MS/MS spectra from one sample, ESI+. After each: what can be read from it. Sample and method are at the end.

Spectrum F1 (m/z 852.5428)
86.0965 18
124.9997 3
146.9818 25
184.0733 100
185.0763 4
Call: Unassigned. RT = 8.4 min

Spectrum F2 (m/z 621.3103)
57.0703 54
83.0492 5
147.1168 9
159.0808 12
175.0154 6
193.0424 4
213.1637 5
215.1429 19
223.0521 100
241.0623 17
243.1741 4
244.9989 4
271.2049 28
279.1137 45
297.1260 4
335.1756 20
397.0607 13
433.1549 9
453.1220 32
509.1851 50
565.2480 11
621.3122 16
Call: Composition C33H51O7P2+; not identified further. Class: Benzene and substituted derivatives. (p = 0.95). RT = 9.1 min.
Assigned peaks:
  57.0703 C4H9+
  83.0492 C5H7O+
  147.1168 C11H15+
  159.0808 C11H11O+
  175.0154 C6H8O4P+
  213.1637 C16H21+
  215.1429 C15H19O+
  223.0521 C11H12O3P+
  241.0623 C11H14O4P+
  271.2049 C19H27O+
  279.1137 C15H20O3P+
  335.1756 C12H33O6P2+
  397.0607 C17H19O7P2+
  433.1549 C19H31O7P2+
  453.1220 C21H27O7P2+
  509.1851 C25H35O7P2+
  565.2480 C29H43O7P2+ (C4H8 lost)
  621.3122 C33H51O7P2+ (precursor)

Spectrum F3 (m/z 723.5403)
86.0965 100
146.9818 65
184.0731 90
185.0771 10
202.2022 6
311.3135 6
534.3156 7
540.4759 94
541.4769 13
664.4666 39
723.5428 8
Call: Composition C39H77N2NaO6P+; not identified further. Class: Sphingolipids. (p = 0.98). RT = 7.7 min.
Assigned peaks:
  86.0965 C5H12N+
  146.9818 C2H5NaO4P+
  664.4666 C36H68NNaO6P+ (C3H9N lost)
  723.5428 C39H77N2NaO6P+ (precursor)

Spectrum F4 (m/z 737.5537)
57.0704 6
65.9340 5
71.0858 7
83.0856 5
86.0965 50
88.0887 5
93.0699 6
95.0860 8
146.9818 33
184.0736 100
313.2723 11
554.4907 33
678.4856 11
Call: Composition C40H79N2NaO6P+; not identified further. (p = 0.99). RT = 8.3 min.
Assigned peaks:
  57.0704 C4H9+
  71.0858 C5H11+
  83.0856 C6H11+
  86.0965 C5H12N+
  93.0699 C7H9+
  95.0860 C7H11+
  146.9818 C2H5NaO4P+
  554.4907 C35H65NNaO2+

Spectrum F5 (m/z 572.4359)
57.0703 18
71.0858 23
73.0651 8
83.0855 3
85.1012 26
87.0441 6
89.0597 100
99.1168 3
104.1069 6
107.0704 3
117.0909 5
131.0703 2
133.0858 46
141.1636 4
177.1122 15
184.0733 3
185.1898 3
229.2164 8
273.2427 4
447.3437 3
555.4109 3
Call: Composition C28H62NO10+; not identified further. Class: Organooxygen compounds. (p = 1.00). RT = 6.3 min.
Assigned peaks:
  57.0703 C4H9+
  71.0858 C5H11+
  73.0651 C4H9O+
  85.1012 C6H13+
  87.0441 C4H7O2+
  89.0597 C4H9O2+
  117.0909 C6H13O2+
  133.0858 C6H13O3+
  177.1122 C8H17O4+
  229.2164 C14H29O2+

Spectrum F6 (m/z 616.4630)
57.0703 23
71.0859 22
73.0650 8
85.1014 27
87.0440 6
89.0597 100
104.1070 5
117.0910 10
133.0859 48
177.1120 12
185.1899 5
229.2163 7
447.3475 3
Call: Composition C30H66NO11+; not identified further. Class: Organooxygen compounds. (p = 0.99). RT = 6.3 min.
Assigned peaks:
  57.0703 C4H9+
  71.0859 C5H11+
  73.0650 C4H9O+
  85.1014 C6H13+
  87.0440 C4H7O2+
  89.0597 C4H9O2+
  117.0910 C6H13O2+
  133.0859 C6H13O3+
  177.1120 C8H17O4+
  185.1899 C12H25O+
  229.2163 C14H29O2+

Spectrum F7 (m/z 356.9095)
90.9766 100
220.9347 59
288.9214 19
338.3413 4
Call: No confident match or formula. RT = 7.2 min

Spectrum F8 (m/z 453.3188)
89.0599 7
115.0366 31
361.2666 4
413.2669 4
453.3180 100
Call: Likely formula C24H46O6 ([M+Na]+, ion C24H46NaO6+). (p = 0.95). RT = 6.6 min.
Assigned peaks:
  115.0366 C3H8NaO3+
  453.3180 C24H46NaO6+ (precursor)

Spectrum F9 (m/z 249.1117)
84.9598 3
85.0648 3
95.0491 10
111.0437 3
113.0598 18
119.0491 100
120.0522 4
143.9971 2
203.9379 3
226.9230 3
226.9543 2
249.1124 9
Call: Composition C14H17O4+; not identified further. Class: Benzene and substituted derivatives. (p = 0.94). RT = 5.4 min.
Assigned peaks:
  95.0491 C6H7O+
  113.0598 C6H9O2+
  119.0491 C8H7O+
  249.1124 C14H17O4+ (precursor)

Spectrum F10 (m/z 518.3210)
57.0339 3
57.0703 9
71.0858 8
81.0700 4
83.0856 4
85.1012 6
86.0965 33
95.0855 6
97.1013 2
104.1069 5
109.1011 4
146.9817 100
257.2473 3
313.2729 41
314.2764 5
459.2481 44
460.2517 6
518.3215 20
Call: Composition C24H50NNaO7P+; not identified further. (p = 1.00). RT = 6.2 min.
Assigned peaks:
  57.0703 C4H9+
  71.0858 C5H11+
  81.0700 C6H9+
  83.0856 C6H11+
  85.1012 C6H13+
  86.0965 C5H12N+
  95.0855 C7H11+
  104.1069 C5H14NO+
  146.9817 C2H5NaO4P+
  313.2729 C19H37O3+
  459.2481 C21H41NaO7P+ (C3H9N lost)
  518.3215 C24H50NNaO7P+ (precursor)

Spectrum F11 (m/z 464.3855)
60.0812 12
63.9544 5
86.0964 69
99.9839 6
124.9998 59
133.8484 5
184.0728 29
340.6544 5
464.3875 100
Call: Composition C25H55NO4P+; not identified further. (p = 1.00). RT = 7.7 min.
Assigned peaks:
  60.0812 C3H10N+
  86.0964 C5H12N+
  124.9998 C2H6O4P+
  184.0728 C5H15NO4P+
  464.3875 C25H55NO4P+ (precursor)

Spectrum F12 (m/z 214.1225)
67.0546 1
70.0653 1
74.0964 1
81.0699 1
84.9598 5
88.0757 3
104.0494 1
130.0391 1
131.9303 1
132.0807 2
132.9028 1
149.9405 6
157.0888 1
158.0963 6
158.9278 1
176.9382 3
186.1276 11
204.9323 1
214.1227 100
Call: Composition C14H16NO+; not identified further. (p = 0.99). RT = 5.3 min.
Assigned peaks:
  67.0546 C5H7+
  70.0653 C4H8N+
  81.0699 C6H9+
  88.0757 C4H10NO+
  104.0494 C7H6N+
  132.0807 C9H10N+ (C5H6O lost)
  157.0888 C11H11N+•
  158.0963 C11H12N+ (C3H4O lost)
  186.1276 C13H16N+ (CO lost)
  214.1227 C14H16NO+ (precursor)

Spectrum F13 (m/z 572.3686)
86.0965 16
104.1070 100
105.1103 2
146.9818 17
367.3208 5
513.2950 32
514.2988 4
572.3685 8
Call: Composition C28H56NNaO7P+; not identified further. Class: Glycerophospholipids. (p = 0.99). RT = 7.0 min.
Assigned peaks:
  86.0965 C5H12N+
  104.1070 C5H14NO+
  146.9818 C2H5NaO4P+
  367.3208 C23H43O3+
  513.2950 C25H47NaO7P+ (C3H9N lost)
  572.3685 C28H56NNaO7P+ (precursor)

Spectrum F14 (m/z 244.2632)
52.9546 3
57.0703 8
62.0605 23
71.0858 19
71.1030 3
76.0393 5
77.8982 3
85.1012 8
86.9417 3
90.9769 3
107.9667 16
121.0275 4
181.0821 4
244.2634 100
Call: Likely formula C15H33NO ([M+H]+, ion C15H34NO+). (p = 0.95). RT = 5.3 min.
Structure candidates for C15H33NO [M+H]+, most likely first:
  2-(tridecan-2-ylamino)ethanol, CCCCCCCCCCCC(C)NCCO: 0.50
  2-tridecoxyethanamine, CCCCCCCCCCCCCOCCN: 0.05
  other: 0.45
Assigned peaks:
  57.0703 C4H9+
  62.0605 C2H8NO+
  71.0858 C5H11+
  85.1012 C6H13+
  244.2634 C15H34NO+ (precursor)

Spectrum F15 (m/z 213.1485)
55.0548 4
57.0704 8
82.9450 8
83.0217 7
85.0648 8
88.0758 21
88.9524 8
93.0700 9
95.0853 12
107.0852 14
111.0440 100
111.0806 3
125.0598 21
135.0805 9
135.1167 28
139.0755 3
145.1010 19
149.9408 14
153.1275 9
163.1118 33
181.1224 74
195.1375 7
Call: Composition C12H21O3+; not identified further. Possibly formed in the source. (p = 1.00). RT = 5.7 min.
Assigned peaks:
  57.0704 C4H9+
  85.0648 C5H9O+
  93.0700 C7H9+
  95.0853 C7H11+
  107.0852 C8H11+
  111.0440 C6H7O2+
  125.0598 C7H9O2+ (C5H12O lost)
  135.0805 C9H11O+ (C3H10O2 lost)
  135.1167 C10H15+ (C2H6O3 lost)
  145.1010 C11H13+ (CH8O3 lost)
  153.1275 C10H17O+ (C2H4O2 lost)
  163.1118 C11H15O+ (CH6O2 lost)
  181.1224 C11H17O2+ (CH4O lost)
  195.1375 C12H19O2+ (H2O lost)

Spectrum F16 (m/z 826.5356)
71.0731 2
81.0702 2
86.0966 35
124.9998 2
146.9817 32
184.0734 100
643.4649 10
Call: Composition C46H78NNaO8P+; not identified further. Class: Glycerophospholipids. This ion alone may not settle the call. (p = 0.97). RT = 8.0 min.
Assigned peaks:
  86.0966 C5H12N+
  146.9817 C2H5NaO4P+

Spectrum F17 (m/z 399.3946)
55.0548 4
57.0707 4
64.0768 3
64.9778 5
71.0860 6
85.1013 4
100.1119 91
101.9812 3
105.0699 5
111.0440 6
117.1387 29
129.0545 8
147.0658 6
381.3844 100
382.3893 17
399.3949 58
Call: Likely formula C24H50N2O2 ([M+H]+, ion C24H51N2O2+). Class: Fatty Acyls. (p = 0.99). RT = 5.5 min.
Structure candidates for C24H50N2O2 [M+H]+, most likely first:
  N-(6-aminohexyl)-12-hydroxyoctadecanamide, CCCCCCC(O)CCCCCCCCCCC(=O)NCCCCCCN: 0.30
  CCCCCCCCCCCCCCCC(O)CC(=O)NCCCCCCN (in silico): 0.04
  CCCCCCCCC(O)CCCCCCCCC(=O)NCCCCCCN (in silico): 0.03
  other: 0.63
Assigned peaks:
  71.0860 C5H11+
  85.1013 C6H13+
  100.1119 C6H14N+
  105.0699 C8H9+
  111.0440 C6H7O2+
  117.1387 C6H17N2+
  381.3844 C24H49N2O+ (H2O lost)
  399.3949 C24H51N2O2+ (precursor)

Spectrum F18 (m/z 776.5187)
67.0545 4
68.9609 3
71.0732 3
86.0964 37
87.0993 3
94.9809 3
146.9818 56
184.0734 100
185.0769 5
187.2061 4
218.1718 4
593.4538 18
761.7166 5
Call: Composition C42H76NNaO8P+; not identified further. Class: Glycerophospholipids. (p = 0.99). RT = 8.4 min.
Assigned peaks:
  86.0964 C5H12N+
  146.9818 C2H5NaO4P+

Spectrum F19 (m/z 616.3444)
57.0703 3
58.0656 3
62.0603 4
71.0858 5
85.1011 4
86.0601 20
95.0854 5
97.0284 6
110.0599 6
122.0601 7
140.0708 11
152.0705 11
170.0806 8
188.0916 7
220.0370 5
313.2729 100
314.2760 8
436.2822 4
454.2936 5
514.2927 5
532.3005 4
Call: Likely formula C27H54NO12P ([M+H]+, ion C27H55NO12P+). Class: Glycerophospholipids. (p = 0.98). RT = 6.0 min.
Assigned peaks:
  71.0858 C5H11+
  85.1011 C6H13+
  86.0601 C4H8NO+
  95.0854 C7H11+
  97.0284 C5H5O2+
  110.0599 C6H8NO+
  122.0601 C7H8NO+
  140.0708 C7H10NO2+
  152.0705 C8H10NO2+
  170.0806 C8H12NO3+
  188.0916 C8H14NO4+
  220.0370 C7H11NO5P+
  313.2729 C19H37O3+
  436.2822 C21H43NO6P+
  454.2936 C21H45NO7P+
  514.2927 C26H45NO7P+

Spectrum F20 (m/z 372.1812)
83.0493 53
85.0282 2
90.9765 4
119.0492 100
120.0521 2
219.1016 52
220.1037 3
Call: Likely formula C21H22O5 ([M+NH4]+, ion C21H26NO5+). Class: Benzene and substituted derivatives. (p = 0.98). RT = 6.4 min.
Structure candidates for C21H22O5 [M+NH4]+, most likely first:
  Cc1ccc(C(=O)OC2COC(C)C2OC(=O)c2ccc(C)cc2)cc1 (in silico): 0.04
  Cc1ccc(C(=O)OCC2CCC(OC(=O)c3ccc(C)cc3)O2)cc1: 0.04
  Cc1ccc(C(=O)OCC2OCCC2OC(=O)c2ccc(C)cc2)cc1 (in silico): 0.03
  other: 0.89
Assigned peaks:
  83.0493 C5H7O+
  119.0492 C8H7O+
  219.1016 C13H15O3+

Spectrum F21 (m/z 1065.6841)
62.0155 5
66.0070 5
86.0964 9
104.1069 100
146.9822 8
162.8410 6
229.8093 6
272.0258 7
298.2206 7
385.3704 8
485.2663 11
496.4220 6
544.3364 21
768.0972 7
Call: Composition C52H104N2NaO14P2+; not identified further. Class: Glycerophospholipids. (p = 0.99). RT = 6.5 min.
Assigned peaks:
  86.0964 C5H12N+
  104.1069 C5H14NO+
  146.9822 C2H5NaO4P+

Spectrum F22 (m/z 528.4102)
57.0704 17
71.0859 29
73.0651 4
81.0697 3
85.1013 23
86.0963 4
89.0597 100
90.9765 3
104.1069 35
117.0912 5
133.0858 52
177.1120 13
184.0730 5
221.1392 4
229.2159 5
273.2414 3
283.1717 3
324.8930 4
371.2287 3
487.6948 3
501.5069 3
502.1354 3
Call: Composition C26H58NO9+; not identified further. (p = 0.98). RT = 6.4 min.
Assigned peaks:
  57.0704 C4H9+
  71.0859 C5H11+
  85.1013 C6H13+
  89.0597 C4H9O2+
  117.0912 C6H13O2+
  133.0858 C6H13O3+
  177.1120 C8H17O4+
  229.2159 C14H29O2+

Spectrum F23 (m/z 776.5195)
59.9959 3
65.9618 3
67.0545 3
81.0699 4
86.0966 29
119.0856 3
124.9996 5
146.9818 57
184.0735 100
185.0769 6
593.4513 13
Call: Composition C42H76NNaO8P+; not identified further. Class: Glycerophospholipids. (p = 0.99). RT = 7.9 min.
Assigned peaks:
  86.0966 C5H12N+
  146.9818 C2H5NaO4P+

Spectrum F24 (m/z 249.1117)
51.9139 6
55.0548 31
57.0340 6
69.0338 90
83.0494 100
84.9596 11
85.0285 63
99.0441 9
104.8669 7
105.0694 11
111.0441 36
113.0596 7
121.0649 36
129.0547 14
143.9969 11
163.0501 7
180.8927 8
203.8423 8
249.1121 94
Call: Precursor ion composition C14H17O4+; no structure assigned. RT = 7.5 min.
Assigned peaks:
  55.0548 C4H7+
  57.0340 C3H5O+
  69.0338 C4H5O+
  83.0494 C5H7O+
  85.0285 C4H5O2+
  99.0441 C5H7O2+
  105.0694 C8H9+
  111.0441 C6H7O2+
  113.0596 C6H9O2+
  121.0649 C8H9O+
  129.0547 C6H9O3+
  249.1121 C14H17O4+ (precursor)
